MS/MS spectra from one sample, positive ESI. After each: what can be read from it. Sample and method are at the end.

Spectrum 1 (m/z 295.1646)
278.1021; I=5.6
232.0968; I=7.9
186.0913; I=8.0
182.0811; I=4.0
166.0862; I=41.2 C9H12NO2+
149.0600; I=3.0
136.0757; I=100.0 C8H10NO+
131.0493; I=3.0
130.0498; I=6.9
120.0809; I=84.2 C8H10N+
119.0493; I=5.3 C8H7O+
Interpretation: [M+H]+ of C15H22N2O4. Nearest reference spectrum H-Tyr-Leu-OH, CC(C)CC(NC(=O)C(N)Cc1ccc(O)cc1)C(=O)O; the fit is partial, so an isomer is as likely. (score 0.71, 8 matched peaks). Retention 0.6 min.

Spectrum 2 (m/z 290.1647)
273.1383; I=79.9 C19H17N2+ loss of NH3
267.0702; I=3.1
173.1074; I=4.4 C11H13N2+
161.1073; I=9.3 C10H13N2+
156.0807; I=17.2 C11H10N+
144.0807; I=93.5 C10H10N+
130.0652; I=100.0 C9H8N+ indolylmethyl (quinolinium)
Interpretation: Level 2: C19H19N3 | [M+H]+ | c1(CNCCc2c[nH]c3ccccc23)c[nH]c2ccccc12. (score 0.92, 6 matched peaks). Retention 3.1 min.

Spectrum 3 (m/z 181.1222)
181.1221; I=100.0 precursor
163.1115; I=14.5 C11H15O+ loss of H2O
153.1268; I=0.9 C10H17O+ loss of CO
145.1010; I=3.9 C11H13+ loss of 2 H2O
139.0752; I=2.4 C8H11O2+ loss of C3H6
137.1323; I=0.7 C10H17+ loss of CO2
135.1168; I=17.0 C10H15+ loss of CH2O2
125.0597; I=1.0 C7H9O2+ loss of C4H8
123.0804; I=1.4 C8H11O+ loss of C3H6O
123.0442; I=1.2
121.1013; I=5.3
121.0650; I=0.9
119.0858; I=1.1 C9H11+ loss of C2H6O2
109.1015; I=0.6 C8H13+ loss of C3H4O2
107.0858; I=8.1 C8H11+ loss of C3H6O2
105.0338; I=2.0
Interpretation: Putatively Dihydroactinidiolide (C11H16O2, [M+H]+): CC1(C)CCCC2(C)OC(=O)C=C12. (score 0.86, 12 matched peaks). Retention 3.6 min.

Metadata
Listed for the study as a whole: Homo sapiens, Felis catus
Acquired on: qExactive
Preparation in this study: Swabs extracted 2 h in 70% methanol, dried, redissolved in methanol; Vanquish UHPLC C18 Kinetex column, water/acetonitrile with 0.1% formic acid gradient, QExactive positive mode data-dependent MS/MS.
Method: C18 reversed phase, positive mode, QExactive, data-dependent MS/MS
Extract: 70% methanol swab extract
Dataset: Fermentation Festival Samples GNPS
Keywords: Fermentation
